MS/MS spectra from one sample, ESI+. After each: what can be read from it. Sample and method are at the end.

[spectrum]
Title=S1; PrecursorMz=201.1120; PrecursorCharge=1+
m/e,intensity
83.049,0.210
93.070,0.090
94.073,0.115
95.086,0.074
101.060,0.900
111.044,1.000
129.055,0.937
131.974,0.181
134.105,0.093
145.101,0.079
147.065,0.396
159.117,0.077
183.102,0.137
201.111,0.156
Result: The ion is C10H17O4+. (p = 1.00). Elutes at 482 s.
Annotated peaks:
- 83.049: C5H7O+
- 93.070: C7H9+
- 95.086: C7H11+
- 101.060: C5H9O2+
- 111.044: C6H7O2+
- 129.055: C6H9O3+
- 147.065: C6H11O4+
- 183.102: C10H15O3+
- 201.111: C10H17O4+ (precursor)

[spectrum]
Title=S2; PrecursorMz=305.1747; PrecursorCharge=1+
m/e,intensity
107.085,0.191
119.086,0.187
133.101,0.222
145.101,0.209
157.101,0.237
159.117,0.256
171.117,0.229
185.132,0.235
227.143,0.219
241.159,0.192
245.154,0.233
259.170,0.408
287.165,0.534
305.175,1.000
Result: Level 3: related to the [M+H]+ ion of parthenolide, C=C1C(=O)OC2C1CCC(C)=CCCC1(C)OC21, with +C3H4O (+56.0262 Da). Formula C18H24O4, [M+H]+. The formula is firmer than the structure. Elutes at 483 s.
Annotated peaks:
- 107.085: C8H11+
- 119.086: C9H11+
- 133.101: C10H13+
- 145.101: C11H13+
- 157.101: C12H13+
- 159.117: C12H15+
- 171.117: C13H15+
- 185.132: C14H17+
- 227.143: C16H19O+
- 241.159: C17H21O+
- 245.154: C16H21O2+
- 259.170: C17H23O2+
- 287.165: C18H23O3+
- 305.175: C18H25O4+ (precursor)

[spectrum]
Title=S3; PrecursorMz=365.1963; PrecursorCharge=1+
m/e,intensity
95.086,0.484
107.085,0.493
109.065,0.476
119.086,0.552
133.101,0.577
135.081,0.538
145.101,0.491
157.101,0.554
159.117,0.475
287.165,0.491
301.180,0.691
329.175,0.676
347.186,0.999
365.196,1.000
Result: The ion is C20H29O6+. (p = 1.00). Elutes at 488 s.
Annotated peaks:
- 95.086: C7H11+
- 107.085: C8H11+
- 109.065: C7H9O+
- 119.086: C9H11+
- 133.101: C10H13+
- 135.081: C9H11O+
- 145.101: C11H13+
- 157.101: C12H13+
- 159.117: C12H15+
- 287.165: C18H23O3+
- 301.180: C19H25O3+
- 329.175: C20H25O4+
- 347.186: C20H27O5+
- 365.196: C20H29O6+ (precursor)

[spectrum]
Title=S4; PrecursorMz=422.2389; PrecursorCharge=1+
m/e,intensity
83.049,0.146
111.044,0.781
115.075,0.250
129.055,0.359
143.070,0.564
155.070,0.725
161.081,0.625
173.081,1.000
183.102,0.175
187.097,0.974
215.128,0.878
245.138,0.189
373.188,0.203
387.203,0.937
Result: Ion C19H36NO9+, likely [M+NH4]+ of C19H32O9; structure open. (p = 0.99). Elutes at 489 s.
Annotated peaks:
- 83.049: C5H7O+
- 111.044: C6H7O2+
- 115.075: C6H11O2+
- 129.055: C6H9O3+
- 143.070: C7H11O3+
- 155.070: C8H11O3+
- 161.081: C7H13O4+
- 173.081: C8H13O4+
- 183.102: C10H15O3+
- 187.097: C9H15O4+
- 215.128: C11H19O4+
- 245.138: C12H21O5+

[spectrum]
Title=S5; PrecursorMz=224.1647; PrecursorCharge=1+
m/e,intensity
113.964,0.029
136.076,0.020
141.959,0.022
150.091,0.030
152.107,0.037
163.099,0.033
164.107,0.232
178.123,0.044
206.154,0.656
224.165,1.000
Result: The ion is C13H22NO2+. (p = 1.00). Elutes at 489 s.
Annotated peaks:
- 150.091: C9H12NO+
- 152.107: C9H14NO+
- 164.107: C10H14NO+
- 178.123: C11H16NO+
- 206.154: C13H20NO+
- 224.165: C13H22NO2+ (precursor)

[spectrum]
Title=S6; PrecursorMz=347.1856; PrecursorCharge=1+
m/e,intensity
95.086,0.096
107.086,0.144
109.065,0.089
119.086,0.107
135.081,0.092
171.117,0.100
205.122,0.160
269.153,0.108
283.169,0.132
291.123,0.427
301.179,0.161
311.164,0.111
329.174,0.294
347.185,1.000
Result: The ion is C20H27O5+. (p = 1.00). Elutes at 489 s.
Annotated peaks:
- 95.086: C7H11+
- 107.086: C8H11+
- 109.065: C7H9O+
- 119.086: C9H11+
- 135.081: C9H11O+
- 171.117: C13H15+
- 205.122: C13H17O2+
- 269.153: C18H21O2+
- 283.169: C19H23O2+
- 291.123: C16H19O5+
- 301.179: C19H25O3+
- 311.164: C20H23O3+
- 329.174: C20H25O4+
- 347.185: C20H27O5+ (precursor)

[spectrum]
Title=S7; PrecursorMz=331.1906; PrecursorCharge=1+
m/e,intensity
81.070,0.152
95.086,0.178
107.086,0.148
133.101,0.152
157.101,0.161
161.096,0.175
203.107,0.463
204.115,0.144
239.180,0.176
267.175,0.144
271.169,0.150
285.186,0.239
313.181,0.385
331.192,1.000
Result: The ion is C20H27O4+. (p = 0.99). Elutes at 491 s.
Annotated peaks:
- 81.070: C6H9+
- 95.086: C7H11+
- 107.086: C8H11+
- 133.101: C10H13+
- 157.101: C12H13+
- 161.096: C11H13O+
- 203.107: C13H15O2+
- 204.115: C13H16O2+•
- 239.180: C18H23+
- 267.175: C19H23O+
- 271.169: C18H23O2+
- 285.186: C19H25O2+
- 331.192: C20H27O4+ (precursor)

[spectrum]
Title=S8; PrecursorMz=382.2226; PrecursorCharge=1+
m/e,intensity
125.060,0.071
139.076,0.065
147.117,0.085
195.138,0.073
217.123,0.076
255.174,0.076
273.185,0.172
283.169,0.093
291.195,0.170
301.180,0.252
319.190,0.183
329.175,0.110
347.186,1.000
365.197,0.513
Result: Ion C20H32NO6+, likely [M+NH4]+ of C20H28O6; structure open. (p = 1.00). Elutes at 492 s.
Annotated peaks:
- 125.060: C7H9O2+
- 139.076: C8H11O2+
- 147.117: C11H15+
- 195.138: C12H19O2+
- 217.123: C14H17O2+
- 255.174: C18H23O+
- 273.185: C18H25O2+
- 283.169: C19H23O2+
- 291.195: C18H27O3+
- 301.180: C19H25O3+
- 319.190: C19H27O4+
- 329.175: C20H25O4+
- 347.186: C20H27O5+
- 365.197: C20H29O6+

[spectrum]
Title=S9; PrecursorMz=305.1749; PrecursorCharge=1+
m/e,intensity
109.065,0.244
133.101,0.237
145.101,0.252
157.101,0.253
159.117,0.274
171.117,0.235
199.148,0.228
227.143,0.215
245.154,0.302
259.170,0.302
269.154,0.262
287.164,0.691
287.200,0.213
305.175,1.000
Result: Level 3: related to the [M+H]+ ion of parthenolide, C=C1C(=O)OC2C1CCC(C)=CCCC1(C)OC21, with +C3H4O (+56.0262 Da). Ion C18H25O4+, neutral C18H24O4. The scaffold is a hypothesis. Elutes at 496 s.
Annotated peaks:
- 109.065: C7H9O+
- 133.101: C10H13+
- 145.101: C11H13+
- 157.101: C12H13+
- 159.117: C12H15+
- 171.117: C13H15+
- 227.143: C16H19O+
- 245.154: C16H21O2+
- 259.170: C17H23O2+
- 269.154: C18H21O2+
- 287.164: C18H23O3+
- 305.175: C18H25O4+ (precursor)

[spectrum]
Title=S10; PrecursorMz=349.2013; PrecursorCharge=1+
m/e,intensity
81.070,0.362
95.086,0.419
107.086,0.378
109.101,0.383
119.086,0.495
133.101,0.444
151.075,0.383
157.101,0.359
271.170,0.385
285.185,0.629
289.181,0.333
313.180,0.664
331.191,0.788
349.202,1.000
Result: Ion C20H29O5+, likely [M+H]+ of C20H28O5; structure open. (p = 0.89). Elutes at 496 s.
Annotated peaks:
- 81.070: C6H9+
- 95.086: C7H11+
- 107.086: C8H11+
- 109.101: C8H13+
- 119.086: C9H11+
- 133.101: C10H13+
- 151.075: C9H11O2+
- 157.101: C12H13+
- 271.170: C18H23O2+
- 285.185: C19H25O2+
- 289.181: C18H25O3+
- 313.180: C20H25O3+
- 331.191: C20H27O4+
- 349.202: C20H29O5+ (precursor)

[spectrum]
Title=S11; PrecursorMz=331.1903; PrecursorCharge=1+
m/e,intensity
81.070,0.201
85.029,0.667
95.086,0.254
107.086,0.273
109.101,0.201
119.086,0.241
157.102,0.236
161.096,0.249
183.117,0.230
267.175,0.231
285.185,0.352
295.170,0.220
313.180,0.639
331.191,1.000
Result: The ion is C20H27O4+. (p = 1.00). Elutes at 499 s.
Annotated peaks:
- 81.070: C6H9+
- 85.029: C4H5O2+
- 95.086: C7H11+
- 107.086: C8H11+
- 109.101: C8H13+
- 119.086: C9H11+
- 157.102: C12H13+
- 161.096: C11H13O+
- 183.117: C14H15+
- 267.175: C19H23O+
- 285.185: C19H25O2+
- 295.170: C20H23O2+
- 313.180: C20H25O3+
- 331.191: C20H27O4+ (precursor)

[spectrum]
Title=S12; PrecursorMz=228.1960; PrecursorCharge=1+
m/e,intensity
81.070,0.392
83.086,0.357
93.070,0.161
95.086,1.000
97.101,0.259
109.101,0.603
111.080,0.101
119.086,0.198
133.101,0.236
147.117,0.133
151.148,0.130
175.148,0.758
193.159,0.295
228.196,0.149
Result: The ion is C13H26NO2+. Class: Fatty Acyls. (p = 1.00). Elutes at 502 s.
Annotated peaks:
- 81.070: C6H9+
- 83.086: C6H11+
- 93.070: C7H9+
- 95.086: C7H11+
- 97.101: C7H13+
- 109.101: C8H13+
- 111.080: C7H11O+
- 119.086: C9H11+
- 133.101: C10H13+
- 147.117: C11H15+
- 151.148: C11H19+
- 175.148: C13H19+
- 193.159: C13H21O+
- 228.196: C13H26NO2+ (precursor)

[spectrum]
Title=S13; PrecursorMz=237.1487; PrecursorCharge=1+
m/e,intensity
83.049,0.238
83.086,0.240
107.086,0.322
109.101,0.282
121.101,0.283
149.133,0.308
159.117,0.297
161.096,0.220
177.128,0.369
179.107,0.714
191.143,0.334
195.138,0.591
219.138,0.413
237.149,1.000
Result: Ion C14H21O3+, likely [M+H]+ of C14H20O3; structure open. (p = 0.78). Elutes at 503 s.
Annotated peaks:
- 83.049: C5H7O+
- 83.086: C6H11+
- 107.086: C8H11+
- 109.101: C8H13+
- 121.101: C9H13+
- 149.133: C11H17+
- 159.117: C12H15+
- 161.096: C11H13O+
- 177.128: C12H17O+
- 179.107: C11H15O2+
- 191.143: C13H19O+
- 195.138: C12H19O2+
- 219.138: C14H19O2+
- 237.149: C14H21O3+ (precursor)

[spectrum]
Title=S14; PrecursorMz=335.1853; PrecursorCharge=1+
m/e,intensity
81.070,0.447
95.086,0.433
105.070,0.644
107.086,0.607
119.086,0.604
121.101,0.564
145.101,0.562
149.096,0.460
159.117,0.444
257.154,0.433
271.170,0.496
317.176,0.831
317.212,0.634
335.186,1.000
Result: The ion is C19H27O5+. (p = 1.00). Elutes at 506 s.
Annotated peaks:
- 81.070: C6H9+
- 95.086: C7H11+
- 105.070: C8H9+
- 107.086: C8H11+
- 119.086: C9H11+
- 121.101: C9H13+
- 145.101: C11H13+
- 149.096: C10H13O+
- 159.117: C12H15+
- 257.154: C17H21O2+
- 271.170: C18H23O2+
- 317.176: C19H25O4+
- 335.186: C19H27O5+ (precursor)

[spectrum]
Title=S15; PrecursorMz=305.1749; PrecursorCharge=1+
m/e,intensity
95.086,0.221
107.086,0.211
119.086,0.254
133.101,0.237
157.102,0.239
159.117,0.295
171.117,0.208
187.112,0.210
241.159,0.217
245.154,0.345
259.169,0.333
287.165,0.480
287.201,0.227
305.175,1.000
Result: The ion is C18H25O4+. (p = 1.00). Elutes at 506 s.
Annotated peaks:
- 95.086: C7H11+
- 107.086: C8H11+
- 119.086: C9H11+
- 133.101: C10H13+
- 157.102: C12H13+
- 159.117: C12H15+
- 171.117: C13H15+
- 187.112: C13H15O+
- 241.159: C17H21O+
- 245.154: C16H21O2+
- 259.169: C17H23O2+
- 287.165: C18H23O3+
- 305.175: C18H25O4+ (precursor)

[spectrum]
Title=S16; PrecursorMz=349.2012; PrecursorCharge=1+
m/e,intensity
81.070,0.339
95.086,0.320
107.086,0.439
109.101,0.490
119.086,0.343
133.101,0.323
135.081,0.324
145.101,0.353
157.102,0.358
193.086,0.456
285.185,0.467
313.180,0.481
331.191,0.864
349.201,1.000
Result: Ion C20H29O5+, likely [M+H]+ of C20H28O5; structure open. (p = 0.90). Elutes at 508 s.
Annotated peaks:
- 81.070: C6H9+
- 95.086: C7H11+
- 107.086: C8H11+
- 109.101: C8H13+
- 119.086: C9H11+
- 133.101: C10H13+
- 135.081: C9H11O+
- 145.101: C11H13+
- 157.102: C12H13+
- 193.086: C11H13O3+
- 285.185: C19H25O2+
- 313.180: C20H25O3+
- 331.191: C20H27O4+
- 349.201: C20H29O5+ (precursor)

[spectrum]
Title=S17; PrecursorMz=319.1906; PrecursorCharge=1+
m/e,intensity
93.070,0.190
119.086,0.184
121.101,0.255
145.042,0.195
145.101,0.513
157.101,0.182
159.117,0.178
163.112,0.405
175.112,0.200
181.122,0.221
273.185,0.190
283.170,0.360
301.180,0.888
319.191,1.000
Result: Level 3: related to the [M+H]+ ion of parthenolide, C=C1C(=O)OC2C1CCC(C)=CCCC1(C)OC21, with +C4H6O (+70.0419 Da). So [M+H]+ of C19H26O4. The link is tentative. Elutes at 511 s.
Annotated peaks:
- 93.070: C7H9+
- 119.086: C9H11+
- 121.101: C9H13+
- 145.101: C11H13+
- 157.101: C12H13+
- 159.117: C12H15+
- 163.112: C11H15O+
- 175.112: C12H15O+
- 273.185: C18H25O2+
- 283.170: C19H23O2+
- 301.180: C19H25O3+
- 319.191: C19H27O4+ (precursor)

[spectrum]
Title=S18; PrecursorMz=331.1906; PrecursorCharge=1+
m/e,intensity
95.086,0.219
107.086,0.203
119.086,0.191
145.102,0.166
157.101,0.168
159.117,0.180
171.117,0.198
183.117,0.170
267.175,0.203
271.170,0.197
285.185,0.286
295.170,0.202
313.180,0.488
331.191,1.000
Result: The ion is C20H27O4+. (p = 1.00). Elutes at 512 s.
Annotated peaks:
- 95.086: C7H11+
- 107.086: C8H11+
- 119.086: C9H11+
- 145.102: C11H13+
- 157.101: C12H13+
- 159.117: C12H15+
- 171.117: C13H15+
- 183.117: C14H15+
- 267.175: C19H23O+
- 271.170: C18H23O2+
- 285.185: C19H25O2+
- 295.170: C20H23O2+
- 313.180: C20H25O3+
- 331.191: C20H27O4+ (precursor)

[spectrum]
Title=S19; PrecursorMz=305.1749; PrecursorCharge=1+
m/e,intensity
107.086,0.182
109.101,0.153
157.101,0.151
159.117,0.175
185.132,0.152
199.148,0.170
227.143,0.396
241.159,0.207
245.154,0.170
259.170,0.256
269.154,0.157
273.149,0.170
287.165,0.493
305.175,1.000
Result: Ion C18H25O4+, likely [M+H]+ of C18H24O4; structure open. (p = 0.80). Elutes at 512 s.
Annotated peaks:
- 107.086: C8H11+
- 109.101: C8H13+
- 157.101: C12H13+
- 159.117: C12H15+
- 185.132: C14H17+
- 199.148: C15H19+
- 227.143: C16H19O+
- 241.159: C17H21O+
- 245.154: C16H21O2+
- 259.170: C17H23O2+
- 269.154: C18H21O2+
- 273.149: C17H21O3+
- 287.165: C18H23O3+
- 305.175: C18H25O4+ (precursor)

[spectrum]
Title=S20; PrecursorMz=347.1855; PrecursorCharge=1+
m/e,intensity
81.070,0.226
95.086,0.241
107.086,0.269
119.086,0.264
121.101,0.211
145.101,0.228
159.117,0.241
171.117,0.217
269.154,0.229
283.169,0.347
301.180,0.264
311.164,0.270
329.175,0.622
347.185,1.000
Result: The ion is C20H27O5+. (p = 1.00). Elutes at 512 s.
Annotated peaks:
- 81.070: C6H9+
- 95.086: C7H11+
- 107.086: C8H11+
- 119.086: C9H11+
- 121.101: C9H13+
- 145.101: C11H13+
- 159.117: C12H15+
- 171.117: C13H15+
- 269.154: C18H21O2+
- 283.169: C19H23O2+
- 301.180: C19H25O3+
- 311.164: C20H23O3+
- 329.175: C20H25O4+
- 347.185: C20H27O5+ (precursor)

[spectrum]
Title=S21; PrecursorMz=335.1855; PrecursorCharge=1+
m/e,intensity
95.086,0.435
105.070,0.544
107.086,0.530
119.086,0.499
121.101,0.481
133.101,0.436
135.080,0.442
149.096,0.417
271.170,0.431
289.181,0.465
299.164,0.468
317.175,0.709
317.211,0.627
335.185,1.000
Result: The ion is C19H27O5+. (p = 1.00). Elutes at 514 s.
Annotated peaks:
- 95.086: C7H11+
- 105.070: C8H9+
- 107.086: C8H11+
- 119.086: C9H11+
- 121.101: C9H13+
- 133.101: C10H13+
- 135.080: C9H11O+
- 149.096: C10H13O+
- 271.170: C18H23O2+
- 289.181: C18H25O3+
- 299.164: C19H23O3+
- 317.175: C19H25O4+
- 335.185: C19H27O5+ (precursor)

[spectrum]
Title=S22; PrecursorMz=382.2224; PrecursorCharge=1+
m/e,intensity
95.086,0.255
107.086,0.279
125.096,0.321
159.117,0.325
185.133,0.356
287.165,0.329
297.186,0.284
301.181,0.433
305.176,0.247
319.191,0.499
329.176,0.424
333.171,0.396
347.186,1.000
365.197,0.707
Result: Ion C20H32NO6+, likely [M+NH4]+ of C20H28O6; structure open. (p = 0.94). Elutes at 517 s.
Annotated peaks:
- 95.086: C7H11+
- 107.086: C8H11+
- 125.096: C8H13O+
- 159.117: C12H15+
- 185.133: C14H17+
- 287.165: C18H23O3+
- 301.181: C19H25O3+
- 305.176: C18H25O4+
- 319.191: C19H27O4+
- 329.176: C20H25O4+
- 333.171: C19H25O5+
- 347.186: C20H27O5+
- 365.197: C20H29O6+

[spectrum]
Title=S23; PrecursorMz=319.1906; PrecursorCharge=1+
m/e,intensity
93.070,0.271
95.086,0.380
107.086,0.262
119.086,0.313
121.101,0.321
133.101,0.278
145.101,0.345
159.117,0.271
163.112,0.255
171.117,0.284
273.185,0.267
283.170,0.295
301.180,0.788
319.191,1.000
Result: The ion is C19H27O4+. (p = 1.00). Elutes at 518 s.
Annotated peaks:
- 93.070: C7H9+
- 95.086: C7H11+
- 107.086: C8H11+
- 119.086: C9H11+
- 121.101: C9H13+
- 133.101: C10H13+
- 145.101: C11H13+
- 159.117: C12H15+
- 163.112: C11H15O+
- 171.117: C13H15+
- 273.185: C18H25O2+
- 283.170: C19H23O2+
- 301.180: C19H25O3+
- 319.191: C19H27O4+ (precursor)

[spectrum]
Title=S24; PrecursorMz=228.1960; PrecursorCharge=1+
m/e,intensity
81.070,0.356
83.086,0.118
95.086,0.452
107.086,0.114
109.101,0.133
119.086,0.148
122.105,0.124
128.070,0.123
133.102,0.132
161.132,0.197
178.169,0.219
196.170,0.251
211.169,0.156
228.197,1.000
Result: Ion C13H26NO2+, likely [M+H]+ of C13H25NO2; structure open. (p = 0.86). Elutes at 519 s.
Annotated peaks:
- 81.070: C6H9+
- 83.086: C6H11+
- 95.086: C7H11+
- 107.086: C8H11+
- 109.101: C8H13+
- 119.086: C9H11+
- 128.070: C6H10NO2+
- 133.102: C10H13+
- 161.132: C12H17+
- 196.170: C12H22NO+
- 211.169: C13H23O2+
- 228.197: C13H26NO2+ (precursor)

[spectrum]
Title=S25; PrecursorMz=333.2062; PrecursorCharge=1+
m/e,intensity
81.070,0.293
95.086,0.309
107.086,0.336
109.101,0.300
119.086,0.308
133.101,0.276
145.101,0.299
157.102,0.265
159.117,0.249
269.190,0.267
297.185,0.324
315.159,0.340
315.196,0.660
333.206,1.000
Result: The ion is C20H29O4+. (p = 1.00). Elutes at 520 s.
Annotated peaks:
- 81.070: C6H9+
- 95.086: C7H11+
- 107.086: C8H11+
- 109.101: C8H13+
- 119.086: C9H11+
- 133.101: C10H13+
- 145.101: C11H13+
- 157.102: C12H13+
- 159.117: C12H15+
- 269.190: C19H25O+
- 297.185: C20H25O2+
- 315.196: C20H27O3+
- 333.206: C20H29O4+ (precursor)

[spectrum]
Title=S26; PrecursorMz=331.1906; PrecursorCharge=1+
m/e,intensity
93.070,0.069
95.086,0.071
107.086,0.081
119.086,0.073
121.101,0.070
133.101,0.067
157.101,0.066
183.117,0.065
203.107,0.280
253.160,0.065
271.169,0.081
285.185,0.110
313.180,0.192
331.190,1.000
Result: The ion is C20H27O4+. (p = 1.00). Elutes at 521 s.
Annotated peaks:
- 93.070: C7H9+
- 95.086: C7H11+
- 107.086: C8H11+
- 119.086: C9H11+
- 121.101: C9H13+
- 133.101: C10H13+
- 157.101: C12H13+
- 183.117: C14H15+
- 203.107: C13H15O2+
- 253.160: C18H21O+
- 271.169: C18H23O2+
- 285.185: C19H25O2+
- 313.180: C20H25O3+
- 331.190: C20H27O4+ (precursor)

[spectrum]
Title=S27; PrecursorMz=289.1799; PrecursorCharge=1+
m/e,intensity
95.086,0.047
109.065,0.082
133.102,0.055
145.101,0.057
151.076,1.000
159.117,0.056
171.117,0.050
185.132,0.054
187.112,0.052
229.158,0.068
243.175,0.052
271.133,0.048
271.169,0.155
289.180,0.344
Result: The ion is C18H25O3+. (p = 1.00). Elutes at 522 s.
Annotated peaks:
- 95.086: C7H11+
- 109.065: C7H9O+
- 133.102: C10H13+
- 145.101: C11H13+
- 151.076: C9H11O2+
- 159.117: C12H15+
- 171.117: C13H15+
- 185.132: C14H17+
- 187.112: C13H15O+
- 229.158: C16H21O+
- 243.175: C17H23O+
- 271.169: C18H23O2+
- 289.180: C18H25O3+ (precursor)

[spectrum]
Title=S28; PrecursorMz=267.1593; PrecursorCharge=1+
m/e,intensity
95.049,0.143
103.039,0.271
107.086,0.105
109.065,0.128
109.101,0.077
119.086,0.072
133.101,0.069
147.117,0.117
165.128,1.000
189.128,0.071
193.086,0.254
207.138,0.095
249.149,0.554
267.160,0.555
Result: The ion is C15H23O4+. (p = 1.00). Elutes at 523 s.
Annotated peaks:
- 95.049: C6H7O+
- 103.039: C4H7O3+
- 107.086: C8H11+
- 109.065: C7H9O+
- 109.101: C8H13+
- 119.086: C9H11+
- 133.101: C10H13+
- 147.117: C11H15+
- 165.128: C11H17O+
- 189.128: C13H17O+
- 193.086: C11H13O3+
- 207.138: C13H19O2+
- 249.149: C15H21O3+
- 267.160: C15H23O4+ (precursor)

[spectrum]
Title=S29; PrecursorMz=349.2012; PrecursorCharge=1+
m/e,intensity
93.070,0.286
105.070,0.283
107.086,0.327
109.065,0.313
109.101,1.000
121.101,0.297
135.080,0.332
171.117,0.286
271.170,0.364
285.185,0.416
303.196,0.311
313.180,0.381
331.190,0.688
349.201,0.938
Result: Ion C20H29O5+, likely [M+H]+ of C20H28O5; structure open. (p = 0.88). Elutes at 523 s.
Annotated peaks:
- 93.070: C7H9+
- 105.070: C8H9+
- 107.086: C8H11+
- 109.065: C7H9O+
- 109.101: C8H13+
- 121.101: C9H13+
- 135.080: C9H11O+
- 171.117: C13H15+
- 271.170: C18H23O2+
- 285.185: C19H25O2+
- 303.196: C19H27O3+
- 313.180: C20H25O3+
- 331.190: C20H27O4+
- 349.201: C20H29O5+ (precursor)

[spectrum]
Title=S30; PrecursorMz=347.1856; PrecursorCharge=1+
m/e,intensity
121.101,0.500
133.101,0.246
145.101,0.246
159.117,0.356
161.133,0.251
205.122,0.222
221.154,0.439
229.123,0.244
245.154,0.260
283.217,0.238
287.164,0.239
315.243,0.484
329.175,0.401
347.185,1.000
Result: The ion is C20H27O5+. (p = 1.00). Elutes at 527 s.
Annotated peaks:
- 121.101: C9H13+
- 133.101: C10H13+
- 145.101: C11H13+
- 159.117: C12H15+
- 161.133: C12H17+
- 205.122: C13H17O2+
- 221.154: C14H21O2+
- 229.123: C15H17O2+
- 245.154: C16H21O2+
- 287.164: C18H23O3+
- 329.175: C20H25O4+
- 347.185: C20H27O5+ (precursor)

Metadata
Source given for the study: environmental samples
Instrument: Q Exactive
Study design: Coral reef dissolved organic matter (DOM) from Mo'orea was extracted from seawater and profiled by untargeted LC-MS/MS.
Material: seawater DOM (PPL extract)
Setting: coral reef, Mo'orea
Method: Q Exactive LC-MS/MS, PPL extract
Dataset: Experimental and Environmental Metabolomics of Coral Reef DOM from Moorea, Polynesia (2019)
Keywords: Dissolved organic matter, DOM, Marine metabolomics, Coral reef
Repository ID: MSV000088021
